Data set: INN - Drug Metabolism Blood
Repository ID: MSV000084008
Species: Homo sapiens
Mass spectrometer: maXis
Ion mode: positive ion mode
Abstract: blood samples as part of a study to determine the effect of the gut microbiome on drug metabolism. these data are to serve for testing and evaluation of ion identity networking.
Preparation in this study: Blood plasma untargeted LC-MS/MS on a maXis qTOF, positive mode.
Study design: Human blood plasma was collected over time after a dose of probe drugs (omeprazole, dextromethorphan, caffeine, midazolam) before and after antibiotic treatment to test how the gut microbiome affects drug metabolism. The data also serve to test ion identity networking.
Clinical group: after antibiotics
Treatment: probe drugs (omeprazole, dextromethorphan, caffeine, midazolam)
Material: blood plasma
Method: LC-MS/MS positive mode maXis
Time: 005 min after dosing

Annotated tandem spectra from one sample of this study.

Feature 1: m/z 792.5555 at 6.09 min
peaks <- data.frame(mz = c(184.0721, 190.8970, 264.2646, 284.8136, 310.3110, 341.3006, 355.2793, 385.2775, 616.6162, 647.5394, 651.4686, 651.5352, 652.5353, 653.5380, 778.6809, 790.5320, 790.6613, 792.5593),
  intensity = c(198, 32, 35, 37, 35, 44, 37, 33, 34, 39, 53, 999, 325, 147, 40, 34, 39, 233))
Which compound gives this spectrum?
Composition C45H79NO8P+; not identified further. Confidence 0.99.

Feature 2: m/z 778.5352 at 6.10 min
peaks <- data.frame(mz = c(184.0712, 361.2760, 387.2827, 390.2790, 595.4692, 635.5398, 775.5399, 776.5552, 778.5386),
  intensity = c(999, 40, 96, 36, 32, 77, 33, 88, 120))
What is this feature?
Level 3: PC 36:6 | C44H76NO8P | [M+H]+.

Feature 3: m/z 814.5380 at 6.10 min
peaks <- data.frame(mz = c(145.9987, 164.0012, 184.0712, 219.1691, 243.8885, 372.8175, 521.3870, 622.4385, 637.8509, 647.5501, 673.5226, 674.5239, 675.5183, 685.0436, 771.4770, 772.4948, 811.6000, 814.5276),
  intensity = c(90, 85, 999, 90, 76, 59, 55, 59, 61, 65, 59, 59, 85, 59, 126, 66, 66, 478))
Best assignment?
Composition C45H78NNaO8P+; not identified further. Likely class: Glycerophospholipids. This ion alone may not settle the call. Confidence 0.97.

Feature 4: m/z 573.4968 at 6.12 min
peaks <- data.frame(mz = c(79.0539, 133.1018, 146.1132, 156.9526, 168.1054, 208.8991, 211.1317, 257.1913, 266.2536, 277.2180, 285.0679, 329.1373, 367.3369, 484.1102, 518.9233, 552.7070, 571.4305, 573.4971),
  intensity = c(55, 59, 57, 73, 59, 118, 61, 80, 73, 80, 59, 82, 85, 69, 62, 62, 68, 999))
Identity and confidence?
No annotation.

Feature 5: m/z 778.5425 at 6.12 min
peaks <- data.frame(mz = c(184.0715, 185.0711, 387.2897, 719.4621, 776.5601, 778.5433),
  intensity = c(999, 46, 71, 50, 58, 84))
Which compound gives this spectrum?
Fragment formulas: 719.4621 C41H68O8P+, 387.2897 C25H39O3+, 184.0715 C5H15NO4P+. [M+H]+ of PC 36:6, C44H76NO8P. Confidence 0.91.

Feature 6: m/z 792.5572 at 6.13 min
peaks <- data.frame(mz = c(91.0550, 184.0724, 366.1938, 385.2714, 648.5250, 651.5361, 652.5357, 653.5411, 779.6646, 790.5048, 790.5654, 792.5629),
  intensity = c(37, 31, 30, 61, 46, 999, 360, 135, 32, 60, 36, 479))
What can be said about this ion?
Lipid: PE 40:6 (C45H78NO8P, [M+H]+).

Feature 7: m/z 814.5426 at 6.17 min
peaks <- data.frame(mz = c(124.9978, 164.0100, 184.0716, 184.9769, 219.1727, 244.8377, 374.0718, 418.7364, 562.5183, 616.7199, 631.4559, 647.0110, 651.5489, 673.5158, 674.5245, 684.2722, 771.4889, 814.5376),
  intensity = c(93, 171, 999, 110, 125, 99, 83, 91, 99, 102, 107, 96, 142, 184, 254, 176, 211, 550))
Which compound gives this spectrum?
Composition C45H78NNaO8P+; not identified further. Likely class: Glycerophospholipids. This ion alone may not settle the call. Confidence 0.92.

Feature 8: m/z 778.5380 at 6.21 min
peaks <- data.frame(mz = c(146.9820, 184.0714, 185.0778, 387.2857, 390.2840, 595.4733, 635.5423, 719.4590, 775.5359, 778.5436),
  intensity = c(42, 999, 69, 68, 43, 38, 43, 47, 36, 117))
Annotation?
Fragments: 719.4590 C41H68O8P+, 184.0714 C5H15NO4P+. [M+H]+ of PC 36:6, C44H76NO8P. Confidence 0.93.

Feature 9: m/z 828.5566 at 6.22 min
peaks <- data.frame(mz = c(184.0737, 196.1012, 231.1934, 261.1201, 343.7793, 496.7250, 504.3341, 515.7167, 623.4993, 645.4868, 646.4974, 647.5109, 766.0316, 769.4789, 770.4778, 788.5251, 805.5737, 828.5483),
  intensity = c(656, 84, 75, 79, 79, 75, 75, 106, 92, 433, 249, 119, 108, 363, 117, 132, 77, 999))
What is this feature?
Composition C46H80NNaO8P+; not identified further. Likely class: Glycerophospholipids. This ion alone may not settle the call. Confidence 0.94.

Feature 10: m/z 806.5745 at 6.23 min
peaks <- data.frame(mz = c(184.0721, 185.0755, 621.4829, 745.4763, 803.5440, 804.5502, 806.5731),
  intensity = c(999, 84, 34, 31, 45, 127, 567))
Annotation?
[M+H]+ of PC 38:6, C46H80NO8P (rule-based lipid annotation).

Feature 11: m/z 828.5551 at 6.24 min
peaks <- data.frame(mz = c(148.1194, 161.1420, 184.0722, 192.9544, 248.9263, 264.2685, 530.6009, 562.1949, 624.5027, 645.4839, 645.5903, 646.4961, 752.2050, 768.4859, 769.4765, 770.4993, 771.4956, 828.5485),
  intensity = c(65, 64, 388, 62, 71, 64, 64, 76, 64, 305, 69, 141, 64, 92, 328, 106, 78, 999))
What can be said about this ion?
Composition C46H80NNaO8P+; not identified further. Likely class: Glycerophospholipids. This ion alone may not settle the call. Confidence 0.95.

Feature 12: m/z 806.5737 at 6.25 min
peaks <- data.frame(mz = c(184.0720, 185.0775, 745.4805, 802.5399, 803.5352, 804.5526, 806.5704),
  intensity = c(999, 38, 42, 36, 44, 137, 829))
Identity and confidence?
Lipid: PC 38:6 (C46H80NO8P, [M+H]+).

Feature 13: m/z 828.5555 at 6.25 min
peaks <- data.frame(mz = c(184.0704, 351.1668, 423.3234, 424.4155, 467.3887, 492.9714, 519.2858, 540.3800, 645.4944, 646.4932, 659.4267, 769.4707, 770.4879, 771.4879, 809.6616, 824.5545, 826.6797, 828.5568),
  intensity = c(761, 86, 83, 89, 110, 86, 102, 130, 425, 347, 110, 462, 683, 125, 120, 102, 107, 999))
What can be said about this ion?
Composition C46H80NNaO8P+; not identified further. This ion alone may not settle the call. Confidence 0.94.

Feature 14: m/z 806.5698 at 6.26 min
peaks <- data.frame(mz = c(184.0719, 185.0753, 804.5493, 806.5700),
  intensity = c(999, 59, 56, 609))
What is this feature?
Fragments are those of a phosphatidylcholine. Mass fits PC 38:6, C46H80NO8P, as [M+H]+.

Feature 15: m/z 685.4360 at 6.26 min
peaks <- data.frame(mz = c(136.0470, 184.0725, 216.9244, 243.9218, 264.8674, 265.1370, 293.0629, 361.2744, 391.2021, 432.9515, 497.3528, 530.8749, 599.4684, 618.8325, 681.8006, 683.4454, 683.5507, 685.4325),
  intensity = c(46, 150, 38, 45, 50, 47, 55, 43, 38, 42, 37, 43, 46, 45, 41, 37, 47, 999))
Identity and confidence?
No annotation.

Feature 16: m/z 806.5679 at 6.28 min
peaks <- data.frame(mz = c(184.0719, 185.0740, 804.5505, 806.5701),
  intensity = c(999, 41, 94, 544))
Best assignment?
phosphatidylcholine; PC 38:6; C46H80NO8P; [M+H]+. Only the total of carbons and double bonds is known.

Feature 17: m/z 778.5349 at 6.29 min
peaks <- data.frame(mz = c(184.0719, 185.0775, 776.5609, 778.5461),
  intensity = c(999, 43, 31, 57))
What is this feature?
[M+H]+ of PC 36:6, C44H76NO8P. Confidence 0.94.

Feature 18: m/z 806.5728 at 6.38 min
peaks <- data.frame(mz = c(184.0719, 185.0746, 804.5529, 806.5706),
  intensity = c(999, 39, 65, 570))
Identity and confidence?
phosphatidylcholine; PC 38:6; C46H80NO8P; [M+H]+. Only the total of carbons and double bonds is known.

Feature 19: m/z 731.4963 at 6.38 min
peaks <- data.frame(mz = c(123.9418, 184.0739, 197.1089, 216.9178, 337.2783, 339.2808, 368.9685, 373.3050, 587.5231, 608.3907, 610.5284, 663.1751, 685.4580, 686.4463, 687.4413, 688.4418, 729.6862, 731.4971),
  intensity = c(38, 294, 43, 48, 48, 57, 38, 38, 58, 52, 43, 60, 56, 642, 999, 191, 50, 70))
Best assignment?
Unassigned.

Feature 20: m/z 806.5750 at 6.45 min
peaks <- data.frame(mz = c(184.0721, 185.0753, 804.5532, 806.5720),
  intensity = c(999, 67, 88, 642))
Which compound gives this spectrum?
Ion C46H81NO8P+, likely [M+H]+ of C46H80NO8P; structure open. Confidence 0.92.

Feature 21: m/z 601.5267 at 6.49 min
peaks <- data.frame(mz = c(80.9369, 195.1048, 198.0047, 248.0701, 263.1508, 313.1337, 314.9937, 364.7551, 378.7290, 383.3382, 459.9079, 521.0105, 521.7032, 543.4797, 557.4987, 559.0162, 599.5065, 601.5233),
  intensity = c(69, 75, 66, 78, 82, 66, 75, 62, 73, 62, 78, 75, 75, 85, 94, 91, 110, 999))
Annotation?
Unknown.

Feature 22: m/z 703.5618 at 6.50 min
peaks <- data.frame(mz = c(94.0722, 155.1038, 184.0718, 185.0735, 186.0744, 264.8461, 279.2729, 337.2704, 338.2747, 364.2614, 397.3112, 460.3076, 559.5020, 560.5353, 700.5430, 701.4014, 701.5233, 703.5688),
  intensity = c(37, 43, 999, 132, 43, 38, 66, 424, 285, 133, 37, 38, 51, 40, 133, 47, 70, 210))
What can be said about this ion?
No confident match or formula.

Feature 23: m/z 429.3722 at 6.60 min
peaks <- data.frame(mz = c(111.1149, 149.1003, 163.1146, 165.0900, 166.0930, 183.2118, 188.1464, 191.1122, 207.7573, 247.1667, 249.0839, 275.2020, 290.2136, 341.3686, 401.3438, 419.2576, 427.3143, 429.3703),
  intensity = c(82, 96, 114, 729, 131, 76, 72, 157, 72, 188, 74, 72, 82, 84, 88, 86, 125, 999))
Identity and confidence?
Fragments: 401.3438 C27H45O2+, 247.1667 C16H23O2+, 165.0900 C10H13O2+. Composition C29H49O2+; not identified further. Confidence 0.91.

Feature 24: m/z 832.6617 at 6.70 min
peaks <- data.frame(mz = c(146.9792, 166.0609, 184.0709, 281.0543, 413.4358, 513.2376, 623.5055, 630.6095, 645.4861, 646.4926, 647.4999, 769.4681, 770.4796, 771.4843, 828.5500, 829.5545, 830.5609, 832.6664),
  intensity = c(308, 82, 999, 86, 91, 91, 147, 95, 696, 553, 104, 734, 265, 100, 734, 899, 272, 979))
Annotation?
No annotation.

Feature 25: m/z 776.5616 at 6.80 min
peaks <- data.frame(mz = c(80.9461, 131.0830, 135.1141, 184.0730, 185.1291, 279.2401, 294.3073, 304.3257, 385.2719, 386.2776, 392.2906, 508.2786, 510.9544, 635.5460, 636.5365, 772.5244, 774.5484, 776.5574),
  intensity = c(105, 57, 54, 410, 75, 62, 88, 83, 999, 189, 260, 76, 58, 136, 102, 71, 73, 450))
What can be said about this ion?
Main product ions: 508.2786 C27H43NO6P+, 184.0730 C5H15NO4P+. Composition C45H79NO7P+; not identified further. Confidence 0.99.

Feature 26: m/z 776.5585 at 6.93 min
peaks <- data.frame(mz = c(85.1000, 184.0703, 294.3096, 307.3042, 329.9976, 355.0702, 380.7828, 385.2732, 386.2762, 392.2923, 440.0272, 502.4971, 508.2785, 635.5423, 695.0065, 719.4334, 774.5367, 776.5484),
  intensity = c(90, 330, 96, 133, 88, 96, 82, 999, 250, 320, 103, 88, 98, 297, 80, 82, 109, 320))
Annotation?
Assigned ions: 508.2785 C27H43NO6P+, 85.1000 C6H13+. Composition C45H79NO7P+; not identified further. Likely class: Glycerophospholipids. Confidence 0.98.

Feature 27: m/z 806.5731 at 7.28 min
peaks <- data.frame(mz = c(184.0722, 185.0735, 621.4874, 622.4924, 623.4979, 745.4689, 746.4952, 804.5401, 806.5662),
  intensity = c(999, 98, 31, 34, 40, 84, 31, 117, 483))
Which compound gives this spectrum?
[M+H]+ of PC 38:6, C46H80NO8P (rule-based lipid annotation). Only the total of carbons and double bonds is known.

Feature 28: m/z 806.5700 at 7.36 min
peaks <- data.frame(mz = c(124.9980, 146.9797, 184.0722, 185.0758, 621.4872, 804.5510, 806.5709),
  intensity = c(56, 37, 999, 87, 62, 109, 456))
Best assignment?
Ion C46H81NO8P+, likely [M+H]+ of C46H80NO8P; structure open. Likely class: Glycerophospholipids. Confidence 0.92.

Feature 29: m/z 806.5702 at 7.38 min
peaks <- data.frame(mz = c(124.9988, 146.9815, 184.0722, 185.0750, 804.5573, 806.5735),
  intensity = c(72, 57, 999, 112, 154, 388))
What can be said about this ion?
Peaks explained: 184.0722 C5H15NO4P+, 124.9988 C2H6O4P+. Ion C46H81NO8P+, likely [M+H]+ of C46H80NO8P; structure open. Confidence 0.93.
